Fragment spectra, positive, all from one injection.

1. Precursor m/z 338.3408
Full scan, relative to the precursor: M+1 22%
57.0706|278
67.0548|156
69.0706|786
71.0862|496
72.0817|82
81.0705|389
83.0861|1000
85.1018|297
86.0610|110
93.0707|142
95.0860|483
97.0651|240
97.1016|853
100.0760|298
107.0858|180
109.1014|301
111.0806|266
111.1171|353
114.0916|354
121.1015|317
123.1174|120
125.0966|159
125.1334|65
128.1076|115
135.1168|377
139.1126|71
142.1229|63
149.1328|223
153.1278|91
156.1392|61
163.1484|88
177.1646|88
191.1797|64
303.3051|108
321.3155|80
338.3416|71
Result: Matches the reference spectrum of FA 22:1 amide: C22H43NO, ion [M+H]+. Double-bond position and branching are not determined. Retention 811 s. CE 35.
Fragment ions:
- 57.0706 C4H9+
- 67.0548 C5H7+
- 69.0706 C5H9+
- 71.0862 C5H11+
- 81.0705 C6H9+
- 83.0861 C6H11+
- 85.1018 C6H13+
- 86.0610 C4H8NO+
- 93.0707 C7H9+
- 95.0860 C7H11+
- 97.0651 C6H9O+
- 97.1016 C7H13+
- 100.0760 C5H10NO+
- 107.0858 C8H11+
- 109.1014 C8H13+
- 111.0806 C7H11O+
- 111.1171 C8H15+
- 114.0916 C6H12NO+
- 121.1015 C9H13+
- 123.1174 C9H15+
- 125.0966 C8H13O+
- 125.1334 C9H17+
- 128.1076 C7H14NO+
- 135.1168 C10H15+
- 139.1126 C9H15O+ loss of C13H29N
- 142.1229 C8H16NO+ loss of C14H28
- 149.1328 C11H17+ loss of C11H27NO
- 153.1278 C10H17O+ loss of C12H27N
- 156.1392 C9H18NO+ loss of C13H26
- 163.1484 C12H19+ loss of C10H25NO
- 177.1646 C13H21+ loss of C9H23NO
- 303.3051 C22H39+ loss of H2O + NH3
- 321.3155 C22H41O+ loss of NH3
- 338.3416 precursor

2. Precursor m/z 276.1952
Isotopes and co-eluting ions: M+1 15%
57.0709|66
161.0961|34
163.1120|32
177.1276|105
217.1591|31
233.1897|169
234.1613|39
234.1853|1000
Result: The ion is C17H26NO2+. Retention 811 s. CE 35.
Fragment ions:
- 57.0709 C4H9+
- 177.1276 C12H17O+ loss of C5H9NO
- 233.1897 C16H25O+ loss of HNCO
- 234.1853 C15H24NO+ loss of C2H2O

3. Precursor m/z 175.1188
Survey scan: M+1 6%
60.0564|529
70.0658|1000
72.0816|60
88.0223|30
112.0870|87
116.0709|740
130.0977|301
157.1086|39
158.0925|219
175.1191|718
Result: Arginine, C6H14N4O2, [M+H]+, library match (level 2). SMILES C(=O)(O)C(N)CCCNC(=N)N. Retention 814 s. CE 35.
Fragment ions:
- 70.0658 C4H8N+ loss of C2H7N3O2
- 72.0816 C4H10N+ loss of C2H5N3O2
- 112.0870 C5H10N3+ loss of CH5NO2
- 116.0709 C5H10NO2+ (piece *CCCC(N)C(=O)O)
- 130.0977 C5H12N3O+ loss of CH3NO
- 157.1086 C6H13N4O+ loss of H2O
- 158.0925 C6H12N3O2+ loss of NH3
- 175.1191 precursor

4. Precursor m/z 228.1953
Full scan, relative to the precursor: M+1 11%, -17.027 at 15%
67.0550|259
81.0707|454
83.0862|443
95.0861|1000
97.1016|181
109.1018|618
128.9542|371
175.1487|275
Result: The ion is C13H26NO2+. Retention 815 s. CE 35.
Fragment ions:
- 67.0550 C5H7+ loss of C8H19NO2
- 81.0707 C6H9+ loss of C7H17NO2
- 83.0862 C6H11+ loss of C7H15NO2
- 95.0861 C7H11+ loss of C6H15NO2
- 97.1016 C7H13+ loss of C6H13NO2
- 109.1018 C8H13+ loss of C5H13NO2
- 175.1487 C13H19+ loss of 2 H2O + NH3

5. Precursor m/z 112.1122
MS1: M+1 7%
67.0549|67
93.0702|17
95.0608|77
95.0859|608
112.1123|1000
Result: The ion is C7H14N+. Retention 818 s. CE 35.
Fragment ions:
- 67.0549 C5H7+ loss of C2H7N
- 95.0859 C7H11+ loss of NH3
- 112.1123 precursor

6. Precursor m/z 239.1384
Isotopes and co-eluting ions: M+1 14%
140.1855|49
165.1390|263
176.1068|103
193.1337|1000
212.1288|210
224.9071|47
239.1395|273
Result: The ion is C12H19N2O3+. Likely class: Carboxylic acids and derivatives. Retention 818 s. CE 35.
Fragment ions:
- 165.1390 C10H17N2+ loss of C2H2O3
- 176.1068 C11H14NO+ loss of CH5NO2
- 193.1337 C11H17N2O+ loss of CH2O2
- 212.1288 C11H18NO3+ loss of HCN
- 239.1395 precursor
Ranked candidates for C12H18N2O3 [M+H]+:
- O=C(O)C1C2CNCC(C2)C2CCCC(=O)N21 4%
- 2-amino-6-(2-formyl-5-methylpyrrol-1-yl)hexanoic acid, Cc1ccc(C=O)n1CCCCC(N)C(=O)O (in silico) 4%
- O=C(O)C1CC2(CN1)CC1(CCCC1)NC2=O 3%
- something else 89%

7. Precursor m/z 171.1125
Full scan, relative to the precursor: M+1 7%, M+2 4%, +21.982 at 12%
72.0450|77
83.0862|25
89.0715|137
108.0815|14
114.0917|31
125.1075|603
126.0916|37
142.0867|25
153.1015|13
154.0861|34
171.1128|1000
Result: The ion is C8H15N2O2+. Retention 825 s. CE 35.
Fragment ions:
- 72.0450 C3H6NO+ loss of C5H9NO
- 83.0862 C6H11+ loss of C2H4N2O2
- 89.0715 C3H9N2O+ loss of C5H6O
- 114.0917 C6H12NO+ loss of C2H3NO
- 125.1075 C7H13N2+ loss of CH2O2
- 126.0916 C7H12NO+ loss of CH3NO
- 142.0867 C7H12NO2+ loss of CH3N
- 154.0861 C8H12NO2+ loss of NH3
- 171.1128 precursor

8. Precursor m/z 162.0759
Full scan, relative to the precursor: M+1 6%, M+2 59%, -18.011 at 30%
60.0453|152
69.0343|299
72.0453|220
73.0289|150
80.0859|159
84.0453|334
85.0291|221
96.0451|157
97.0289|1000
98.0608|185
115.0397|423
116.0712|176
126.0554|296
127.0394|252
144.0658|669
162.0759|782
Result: The ion is C6H12NO4+. Retention 831 s. CE 35.
Fragment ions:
- 60.0453 C2H6NO+ loss of C4H6O3
- 69.0343 C4H5O+ loss of C2H7NO3
- 72.0453 C3H6NO+ loss of C3H6O3
- 73.0289 C3H5O2+ loss of C3H7NO2
- 84.0453 C4H6NO+ loss of C2H6O3
- 85.0291 C4H5O2+ loss of C2H7NO2
- 96.0451 C5H6NO+ loss of CH6O3
- 97.0289 C5H5O2+ loss of CH7NO2
- 98.0608 C5H8NO+ loss of CH2O2 + H2O
- 115.0397 C5H7O3+ loss of CH5NO
- 116.0712 C5H10NO2+ loss of CH2O2
- 126.0554 C6H8NO2+ loss of 2 H2O
- 127.0394 C6H7O3+ loss of H2O + NH3
- 144.0658 C6H10NO3+ loss of H2O
- 162.0759 precursor

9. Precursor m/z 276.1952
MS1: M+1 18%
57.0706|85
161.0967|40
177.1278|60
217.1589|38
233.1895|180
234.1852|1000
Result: The ion is C17H26NO2+. Retention 835 s. CE 35.
Fragment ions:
- 57.0706 C4H9+
- 161.0967 C11H13O+ loss of C6H13NO
- 177.1278 C12H17O+ loss of C5H9NO
- 233.1895 C16H25O+ loss of HNCO
- 234.1852 C15H24NO+ loss of C2H2O

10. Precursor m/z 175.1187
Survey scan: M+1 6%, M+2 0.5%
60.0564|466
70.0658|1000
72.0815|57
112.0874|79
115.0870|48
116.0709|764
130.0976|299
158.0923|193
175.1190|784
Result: Level 2: Arginine | C6H14N4O2 | [M+H]+ | N=C(N)NCCCC(N)C(=O)O. Retention 838 s. CE 35.
Fragment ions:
- 70.0658 C4H8N+ loss of C2H7N3O2
- 72.0815 C4H10N+ loss of C2H5N3O2
- 112.0874 C5H10N3+ loss of CH5NO2
- 115.0870 C5H11N2O+ loss of CH4N2O
- 116.0709 C5H10NO2+ (piece *CCCC(N)C(=O)O)
- 130.0976 C5H12N3O+ loss of CH3NO
- 158.0923 C6H12N3O2+ loss of NH3
- 175.1190 precursor

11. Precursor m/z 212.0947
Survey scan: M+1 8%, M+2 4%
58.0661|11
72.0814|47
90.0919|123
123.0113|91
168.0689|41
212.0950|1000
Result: The ion is C7H18NO4S+. Likely class: Organic sulfonic acids and derivatives. Retention 842 s. CE 35.
Fragment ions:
- 58.0661 C3H8N+ loss of C4H10O4S
- 72.0814 C4H10N+ loss of C3H8O4S
- 90.0919 C4H12NO+ loss of C3H6O3S
- 123.0113 C3H7O3S+ loss of C4H11NO
- 168.0689 C5H14NO3S+ loss of C2H4O
- 212.0950 precursor
Ranked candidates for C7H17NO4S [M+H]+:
- C[N+](C)(CCO)CCCS(=O)(=O)[O-] 30%
- something else 70%

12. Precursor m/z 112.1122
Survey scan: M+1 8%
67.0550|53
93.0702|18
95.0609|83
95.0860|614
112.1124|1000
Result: The ion is C7H14N+. Retention 842 s. CE 35.
Fragment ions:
- 67.0550 C5H7+ loss of C2H7N
- 95.0860 C7H11+ loss of NH3
- 112.1124 precursor

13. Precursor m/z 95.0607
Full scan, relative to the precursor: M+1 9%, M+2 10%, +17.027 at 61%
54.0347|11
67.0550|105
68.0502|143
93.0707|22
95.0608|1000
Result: Likely formula C5H6N2 ([M+H]+, ion C5H7N2+). Retention 842 s. CE 35.
Fragment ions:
- 54.0347 C3H4N+ loss of C2H3N
- 68.0502 C4H6N+ loss of HCN
- 95.0608 precursor
Ranked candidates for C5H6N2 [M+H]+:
- 2-methylpyrazine, Cc1cnccn1 21%
- something else 79%

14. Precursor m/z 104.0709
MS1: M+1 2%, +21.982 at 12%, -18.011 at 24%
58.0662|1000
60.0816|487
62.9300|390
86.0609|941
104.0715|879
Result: Likely formula C4H9NO2 ([M+H]+, ion C4H10NO2+). Retention 845 s. CE 35.
Fragment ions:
- 58.0662 C3H8N+ loss of CH2O2
- 60.0816 C3H10N+ loss of CO2
- 86.0609 C4H8NO+ loss of H2O
- 104.0715 precursor
Ranked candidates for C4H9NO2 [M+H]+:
- 3-aminoisobutanoic acid, CC(CN)C(=O)O 23%
- something else 77%

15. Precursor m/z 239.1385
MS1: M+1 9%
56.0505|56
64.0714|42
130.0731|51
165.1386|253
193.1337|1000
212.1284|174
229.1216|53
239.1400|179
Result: The ion is C12H19N2O3+. Retention 845 s. CE 35.
Fragment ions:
- 56.0505 C3H6N+ loss of C9H13NO3
- 165.1386 C10H17N2+ loss of C2H2O3
- 193.1337 C11H17N2O+ loss of CH2O2
- 212.1284 C11H18NO3+ loss of HCN
- 239.1400 precursor
Ranked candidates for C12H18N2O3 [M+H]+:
- O=C(O)C1C2CNCC(C2)C2CCCC(=O)N21 4%
- 2-amino-6-(2-formyl-5-methylpyrrol-1-yl)hexanoic acid, Cc1ccc(C=O)n1CCCCC(N)C(=O)O (in silico) 4%
- O=C(O)C1CC2(CN1)CC1(CCCC1)NC2=O 3%
- something else 89%

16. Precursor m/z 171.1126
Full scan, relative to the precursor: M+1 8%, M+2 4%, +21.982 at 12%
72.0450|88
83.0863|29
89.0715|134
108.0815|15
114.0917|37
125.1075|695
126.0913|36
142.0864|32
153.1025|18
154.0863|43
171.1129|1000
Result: The ion is C8H15N2O2+. Retention 848 s. CE 35.
Fragment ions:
- 72.0450 C3H6NO+ loss of C5H9NO
- 83.0863 C6H11+ loss of C2H4N2O2
- 89.0715 C3H9N2O+ loss of C5H6O
- 114.0917 C6H12NO+ loss of C2H3NO
- 125.1075 C7H13N2+ loss of CH2O2
- 126.0913 C7H12NO+ loss of CH3NO
- 142.0864 C7H12NO2+ loss of CH3N
- 154.0863 C8H12NO2+ loss of NH3
- 171.1129 precursor

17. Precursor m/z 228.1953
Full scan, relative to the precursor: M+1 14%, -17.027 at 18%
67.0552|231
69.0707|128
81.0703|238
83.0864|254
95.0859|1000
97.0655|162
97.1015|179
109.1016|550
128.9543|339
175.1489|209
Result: The ion is C13H26NO2+. Retention 849 s. CE 35.
Fragment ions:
- 67.0552 C5H7+ loss of C8H19NO2
- 69.0707 C5H9+ loss of C8H17NO2
- 81.0703 C6H9+ loss of C7H17NO2
- 83.0864 C6H11+ loss of C7H15NO2
- 95.0859 C7H11+ loss of C6H15NO2
- 97.0655 C6H9O+ loss of C7H17NO
- 97.1015 C7H13+ loss of C6H13NO2
- 109.1016 C8H13+ loss of C5H13NO2
- 175.1489 C13H19+ loss of 2 H2O + NH3

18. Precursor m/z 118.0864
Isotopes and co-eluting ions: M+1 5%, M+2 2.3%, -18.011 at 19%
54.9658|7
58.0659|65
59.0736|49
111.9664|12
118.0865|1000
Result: The ion is C5H12NO2+. Retention 852 s. CE 35.
Fragment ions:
- 58.0659 C3H8N+ loss of C2H4O2
- 118.0865 precursor

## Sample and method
Species: Homo sapiens
Mass spectrometer: Thermo Q Exactive Orbitrap
This injection: material: primary NK cells from blood; treatment: IL-2 and IL-15 stimulation; time: day 3
Study: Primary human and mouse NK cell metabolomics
